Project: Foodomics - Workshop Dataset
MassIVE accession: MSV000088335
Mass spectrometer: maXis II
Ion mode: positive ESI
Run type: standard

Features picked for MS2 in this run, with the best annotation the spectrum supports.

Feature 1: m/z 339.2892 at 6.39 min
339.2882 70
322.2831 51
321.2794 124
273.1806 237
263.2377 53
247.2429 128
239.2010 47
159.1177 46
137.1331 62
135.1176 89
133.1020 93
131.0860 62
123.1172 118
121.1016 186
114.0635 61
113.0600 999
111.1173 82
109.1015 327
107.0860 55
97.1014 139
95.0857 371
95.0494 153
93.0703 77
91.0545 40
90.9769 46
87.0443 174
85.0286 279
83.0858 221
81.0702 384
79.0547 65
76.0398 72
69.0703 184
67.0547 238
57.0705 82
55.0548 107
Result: The ion is C21H39O3+.
Peak assignments: 339.2882: C21H39O3+ (precursor); 321.2794: C21H37O2+ (H2O lost); 263.2377: C18H31O+ (C3H8O2 lost); 247.2429: C18H31+ (C3H8O3 lost); 239.2010: C15H27O2+; 159.1177: C12H15+; 137.1331: C10H17+; 135.1176: C10H15+; 133.1020: C10H13+; 131.0860: C10H11+; 123.1172: C9H15+; 121.1016: C9H13+; 113.0600: C6H9O2+; 111.1173: C8H15+; 109.1015: C8H13+; 107.0860: C8H11+; 97.1014: C7H13+; 95.0857: C7H11+; 95.0494: C6H7O+; 93.0703: C7H9+; 91.0545: C7H7+; 87.0443: C4H7O2+; 85.0286: C4H5O2+; 83.0858: C6H11+; 81.0702: C6H9+; 79.0547: C6H7+; 69.0703: C5H9+; 67.0547: C5H7+; 57.0705: C4H9+; 55.0548: C4H7+

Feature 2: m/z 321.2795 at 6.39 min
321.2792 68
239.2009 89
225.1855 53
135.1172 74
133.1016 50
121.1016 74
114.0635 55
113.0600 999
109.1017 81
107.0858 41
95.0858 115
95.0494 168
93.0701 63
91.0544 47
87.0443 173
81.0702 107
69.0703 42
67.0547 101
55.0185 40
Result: The ion is C21H37O2+.
Peak assignments: 321.2792: C21H37O2+ (precursor); 239.2009: C15H27O2+ (C6H10 lost); 225.1855: C14H25O2+ (C7H12 lost); 135.1172: C10H15+; 133.1016: C10H13+; 121.1016: C9H13+; 113.0600: C6H9O2+; 109.1017: C8H13+; 107.0858: C8H11+; 95.0858: C7H11+; 95.0494: C6H7O+; 93.0701: C7H9+; 91.0544: C7H7+; 87.0443: C4H7O2+; 81.0702: C6H9+; 69.0703: C5H9+; 67.0547: C5H7+; 55.0185: C3H3O+

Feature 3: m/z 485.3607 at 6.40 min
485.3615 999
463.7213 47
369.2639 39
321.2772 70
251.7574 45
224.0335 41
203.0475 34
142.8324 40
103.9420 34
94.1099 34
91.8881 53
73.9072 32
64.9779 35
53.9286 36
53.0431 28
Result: No annotation.

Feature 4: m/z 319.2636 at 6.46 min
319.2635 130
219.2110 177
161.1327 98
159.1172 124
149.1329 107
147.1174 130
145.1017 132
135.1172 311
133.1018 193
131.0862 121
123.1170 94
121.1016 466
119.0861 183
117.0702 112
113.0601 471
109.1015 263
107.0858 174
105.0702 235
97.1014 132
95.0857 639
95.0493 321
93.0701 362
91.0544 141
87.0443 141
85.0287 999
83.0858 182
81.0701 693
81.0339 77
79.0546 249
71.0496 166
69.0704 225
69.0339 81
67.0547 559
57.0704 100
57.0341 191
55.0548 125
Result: The ion is C21H35O2+.
Peak assignments: 319.2635: C21H35O2+ (precursor); 219.2110: C16H27+; 161.1327: C12H17+; 159.1172: C12H15+; 149.1329: C11H17+; 147.1174: C11H15+; 145.1017: C11H13+; 135.1172: C10H15+; 133.1018: C10H13+; 131.0862: C10H11+; 123.1170: C9H15+; 121.1016: C9H13+; 119.0861: C9H11+; 117.0702: C9H9+; 113.0601: C6H9O2+; 109.1015: C8H13+; 107.0858: C8H11+; 105.0702: C8H9+; 97.1014: C7H13+; 95.0857: C7H11+; 95.0493: C6H7O+; 93.0701: C7H9+; 91.0544: C7H7+; 87.0443: C4H7O2+; 85.0287: C4H5O2+; 83.0858: C6H11+; 81.0701: C6H9+; 81.0339: C5H5O+; 79.0546: C6H7+; 71.0496: C4H7O+; 69.0704: C5H9+; 69.0339: C4H5O+; 67.0547: C5H7+; 57.0704: C4H9+; 57.0341: C3H5O+; 55.0548: C4H7+

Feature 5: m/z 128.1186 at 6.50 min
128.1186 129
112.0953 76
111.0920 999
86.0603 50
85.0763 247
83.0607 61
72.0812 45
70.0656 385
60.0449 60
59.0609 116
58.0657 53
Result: The ion is C6H14N3+.
Possible structures for C6H13N3 [M+H]+ (probability): 2-(2-methyl-4,5-dihydroimidazol-1-yl)ethanamine, CC1=NCCN1CCN, p=10%; something else, p=90%
Peak assignments: 128.1186: C6H14N3+ (precursor); 111.0920: C6H11N2+ (NH3 lost); 85.0763: C4H9N2+ (C2H5N lost); 83.0607: C4H7N2+ (C2H7N lost); 72.0812: C4H10N+ (C2H4N2 lost); 70.0656: C4H8N+ (C2H6N2 lost); 59.0609: C2H7N2+ (C4H7N lost); 58.0657: C3H8N+ (C3H6N2 lost)

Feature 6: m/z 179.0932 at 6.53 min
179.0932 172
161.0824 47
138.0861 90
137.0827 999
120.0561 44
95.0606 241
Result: The ion is C8H11N4O+.
Peak assignments: 179.0932: C8H11N4O+ (precursor); 161.0824: C8H9N4+ (H2O lost); 137.0827: C6H9N4+ (C2H2O lost); 120.0561: C6H6N3+ (C2H5NO lost); 95.0606: C5H7N2+ (C3H4N2O lost)

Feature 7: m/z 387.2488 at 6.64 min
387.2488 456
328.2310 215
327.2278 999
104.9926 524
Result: Unknown.

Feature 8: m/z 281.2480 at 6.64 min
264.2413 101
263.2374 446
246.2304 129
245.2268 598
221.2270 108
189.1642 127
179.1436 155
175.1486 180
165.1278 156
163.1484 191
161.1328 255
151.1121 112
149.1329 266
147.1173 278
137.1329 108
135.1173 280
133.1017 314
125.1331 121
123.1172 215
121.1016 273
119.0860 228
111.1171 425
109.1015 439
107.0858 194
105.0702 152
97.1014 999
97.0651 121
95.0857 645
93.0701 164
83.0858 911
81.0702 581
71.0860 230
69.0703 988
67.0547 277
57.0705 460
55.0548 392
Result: The ion is C18H33O2+. Class: Fatty Acyls.
Peak assignments: 263.2374: C18H31O+ (H2O lost); 245.2268: C18H29+ (2 H2O lost); 221.2270: C16H29+ (C2H4O2 lost); 179.1436: C12H19O+; 165.1278: C11H17O+; 163.1484: C12H19+; 151.1121: C10H15O+; 149.1329: C11H17+; 147.1173: C11H15+; 137.1329: C10H17+; 135.1173: C10H15+; 133.1017: C10H13+; 125.1331: C9H17+; 123.1172: C9H15+; 121.1016: C9H13+; 119.0860: C9H11+; 111.1171: C8H15+; 109.1015: C8H13+; 107.0858: C8H11+; 105.0702: C8H9+; 97.1014: C7H13+; 97.0651: C6H9O+; 95.0857: C7H11+; 93.0701: C7H9+; 83.0858: C6H11+; 81.0702: C6H9+; 71.0860: C5H11+; 69.0703: C5H9+; 67.0547: C5H7+; 57.0705: C4H9+; 55.0548: C4H7+

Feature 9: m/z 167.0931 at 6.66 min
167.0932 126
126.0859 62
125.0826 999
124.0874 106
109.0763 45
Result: Likely formula C7H10N4O ([M+H]+, ion C7H11N4O+). Class: Organonitrogen compounds.
Possible structures for C7H10N4O [M+H]+ (probability): CC(=O)Nc1nc(C)nc(C)n1 (in silico), p=6%; CC(=O)Nc1nnc(C)c(C)n1 (in silico), p=5%; N-[6-(methylamino)pyrimidin-4-yl]acetamide, CNc1cc(NC(C)=O)ncn1, p=4%; something else, p=85%
Peak assignments: 167.0932: C7H11N4O+ (precursor); 125.0826: C5H9N4+ (C2H2O lost); 124.0874: C6H10N3+ (HNCO lost); 109.0763: C6H9N2+ (CH2N2O lost)

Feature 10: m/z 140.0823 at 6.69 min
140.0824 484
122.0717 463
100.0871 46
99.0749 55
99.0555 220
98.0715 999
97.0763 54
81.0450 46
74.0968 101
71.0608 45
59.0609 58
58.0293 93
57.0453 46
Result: Likely formula C6H9N3O ([M+H]+, ion C6H10N3O+). Class: Organonitrogen compounds.
Peak assignments: 140.0824: C6H10N3O+ (precursor); 122.0717: C6H8N3+ (H2O lost); 99.0555: C4H7N2O+ (C2H3N lost); 98.0715: C4H8N3+ (C2H2O lost); 97.0763: C5H9N2+ (HNCO lost); 81.0450: C4H5N2+ (C2H5NO lost); 71.0608: C3H7N2+ (C3H3NO lost); 59.0609: C2H7N2+ (C4H3NO lost); 58.0293: C2H4NO+ (C4H6N2 lost); 57.0453: C2H5N2+ (C4H5NO lost)

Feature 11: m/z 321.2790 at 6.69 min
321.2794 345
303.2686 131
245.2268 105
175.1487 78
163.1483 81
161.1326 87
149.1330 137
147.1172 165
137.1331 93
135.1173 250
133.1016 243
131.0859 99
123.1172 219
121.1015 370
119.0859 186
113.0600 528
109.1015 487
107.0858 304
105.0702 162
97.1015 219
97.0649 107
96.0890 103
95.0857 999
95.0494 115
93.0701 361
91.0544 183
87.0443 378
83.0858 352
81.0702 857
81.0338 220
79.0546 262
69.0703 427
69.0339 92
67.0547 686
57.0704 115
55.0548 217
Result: The ion is C21H37O2+.
Peak assignments: 321.2794: C21H37O2+ (precursor); 303.2686: C21H35O+ (H2O lost); 245.2268: C18H29+ (C3H8O2 lost); 175.1487: C13H19+; 163.1483: C12H19+; 161.1326: C12H17+; 149.1330: C11H17+; 147.1172: C11H15+; 137.1331: C10H17+; 135.1173: C10H15+; 133.1016: C10H13+; 131.0859: C10H11+; 123.1172: C9H15+; 121.1015: C9H13+; 119.0859: C9H11+; 113.0600: C6H9O2+; 109.1015: C8H13+; 107.0858: C8H11+; 105.0702: C8H9+; 97.1015: C7H13+; 97.0649: C6H9O+; 95.0857: C7H11+; 95.0494: C6H7O+; 93.0701: C7H9+; 91.0544: C7H7+; 87.0443: C4H7O2+; 83.0858: C6H11+; 81.0702: C6H9+; 81.0338: C5H5O+; 79.0546: C6H7+; 69.0703: C5H9+; 69.0339: C4H5O+; 67.0547: C5H7+; 57.0704: C4H9+; 55.0548: C4H7+

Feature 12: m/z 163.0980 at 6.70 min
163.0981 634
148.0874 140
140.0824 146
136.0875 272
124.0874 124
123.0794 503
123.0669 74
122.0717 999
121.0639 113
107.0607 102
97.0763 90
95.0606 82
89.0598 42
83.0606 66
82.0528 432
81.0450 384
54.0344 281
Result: The ion is C8H11N4+.
Peak assignments: 163.0981: C8H11N4+ (precursor); 136.0875: C7H10N3+ (HCN lost); 124.0874: C6H10N3+ (C2HN lost); 123.0794: C6H9N3+•; 123.0669: C5H7N4+ (C3H4 lost); 122.0717: C6H8N3+ (C2H3N lost); 121.0639: C6H7N3+•; 107.0607: C6H7N2+ (C2H4N2 lost); 97.0763: C5H9N2+ (C3H2N2 lost); 95.0606: C5H7N2+ (C3H4N2 lost); 83.0606: C4H7N2+ (C4H4N2 lost); 81.0450: C4H5N2+ (C4H6N2 lost); 54.0344: C3H4N+

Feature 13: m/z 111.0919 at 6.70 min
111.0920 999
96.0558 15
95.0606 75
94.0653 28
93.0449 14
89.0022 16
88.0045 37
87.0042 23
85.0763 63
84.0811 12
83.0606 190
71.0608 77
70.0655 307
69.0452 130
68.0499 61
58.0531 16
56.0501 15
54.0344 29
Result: The ion is C6H11N2+.
Peak assignments: 111.0920: C6H11N2+ (precursor); 95.0606: C5H7N2+ (CH4 lost); 94.0653: C6H8N+ (NH3 lost); 85.0763: C4H9N2+ (C2H2 lost); 84.0811: C5H10N+ (HCN lost); 83.0606: C4H7N2+ (C2H4 lost); 71.0608: C3H7N2+ (C3H4 lost); 70.0655: C4H8N+ (C2H3N lost); 69.0452: C3H5N2+ (C3H6 lost); 68.0499: C4H6N+ (C2H5N lost); 56.0501: C3H6N+ (C3H5N lost); 54.0344: C3H4N+ (C3H7N lost)

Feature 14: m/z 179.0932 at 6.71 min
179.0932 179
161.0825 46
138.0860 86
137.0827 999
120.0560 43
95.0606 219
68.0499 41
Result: The ion is C8H11N4O+.
Peak assignments: 179.0932: C8H11N4O+ (precursor); 161.0825: C8H9N4+ (H2O lost); 137.0827: C6H9N4+ (C2H2O lost); 120.0560: C6H6N3+ (C2H5NO lost); 95.0606: C5H7N2+ (C3H4N2O lost); 68.0499: C4H6N+

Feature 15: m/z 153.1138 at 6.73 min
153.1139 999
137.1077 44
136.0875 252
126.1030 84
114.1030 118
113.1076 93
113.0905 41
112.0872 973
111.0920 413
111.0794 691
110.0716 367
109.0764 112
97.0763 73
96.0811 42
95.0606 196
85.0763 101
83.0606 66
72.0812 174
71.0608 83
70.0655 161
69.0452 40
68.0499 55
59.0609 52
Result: The ion is C7H13N4+.
Peak assignments: 153.1139: C7H13N4+ (precursor); 136.0875: C7H10N3+ (NH3 lost); 126.1030: C6H12N3+ (HCN lost); 114.1030: C5H12N3+ (C2HN lost); 113.1076: C6H13N2+ (CN2 lost); 112.0872: C5H10N3+ (C2H3N lost); 111.0920: C6H11N2+ (CH2N2 lost); 110.0716: C5H8N3+ (C2H5N lost); 109.0764: C6H9N2+ (CH4N2 lost); 97.0763: C5H9N2+ (C2H4N2 lost); 96.0811: C6H10N+ (CH3N3 lost); 95.0606: C5H7N2+ (C2H6N2 lost); 85.0763: C4H9N2+ (C3H4N2 lost); 83.0606: C4H7N2+ (C3H6N2 lost); 72.0812: C4H10N+ (C3H3N3 lost); 71.0608: C3H7N2+ (C4H6N2 lost); 70.0655: C4H8N+ (C3H5N3 lost); 69.0452: C3H5N2+ (C4H8N2 lost); 68.0499: C4H6N+ (C3H7N3 lost); 59.0609: C2H7N2+ (C5H6N2 lost)

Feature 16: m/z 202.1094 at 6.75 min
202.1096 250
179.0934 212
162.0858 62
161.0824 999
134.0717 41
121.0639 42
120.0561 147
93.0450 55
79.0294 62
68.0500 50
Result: The ion is C10H12N5+.
Peak assignments: 202.1096: C10H12N5+ (precursor); 161.0824: C8H9N4+ (C2H3N lost); 134.0717: C7H8N3+ (C3H4N2 lost); 120.0561: C6H6N3+ (C4H6N2 lost); 93.0450: C5H5N2+; 79.0294: C4H3N2+; 68.0500: C4H6N+

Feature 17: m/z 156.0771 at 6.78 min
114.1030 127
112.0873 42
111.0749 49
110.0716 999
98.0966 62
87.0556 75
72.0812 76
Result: Likely formula C6H9N3O2 ([M+H]+, ion C6H10N3O2+).
Possible structures for C6H9N3O2 [M+H]+ (probability): histidine, NC(Cc1c[nH]cn1)C(=O)O, p=45%; something else, p=55%
Peak assignments: 112.0873: C5H10N3+ (CO2 lost); 110.0716: C5H8N3+ (CH2O2 lost); 87.0556: C3H7N2O+ (C3H3NO lost); 72.0812: C4H10N+ (C2N2O2 lost)

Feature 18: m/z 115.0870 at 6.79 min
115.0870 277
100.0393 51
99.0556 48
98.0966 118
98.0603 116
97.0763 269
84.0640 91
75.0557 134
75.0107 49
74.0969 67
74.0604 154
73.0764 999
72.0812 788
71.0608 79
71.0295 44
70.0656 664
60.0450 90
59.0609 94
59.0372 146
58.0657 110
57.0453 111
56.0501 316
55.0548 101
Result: Likely formula C5H10N2O ([M+H]+, ion C5H11N2O+).
Peak assignments: 115.0870: C5H11N2O+ (precursor); 99.0556: C4H7N2O+ (CH4 lost); 98.0603: C5H8NO+ (NH3 lost); 97.0763: C5H9N2+ (H2O lost); 75.0557: C2H7N2O+ (C3H4 lost); 74.0604: C3H8NO+ (C2H3N lost); 73.0764: C3H9N2+ (C2H2O lost); 72.0812: C4H10N+ (HNCO lost); 71.0608: C3H7N2+ (C2H4O lost); 70.0656: C4H8N+ (CH3NO lost); 60.0450: C2H6NO+ (C3H5N lost); 59.0609: C2H7N2+ (C3H4O lost); 58.0657: C3H8N+ (C2H3NO lost); 57.0453: C2H5N2+ (C3H6O lost); 56.0501: C3H6N+ (C2H5NO lost); 55.0548: C4H7+ (CH4N2O lost)
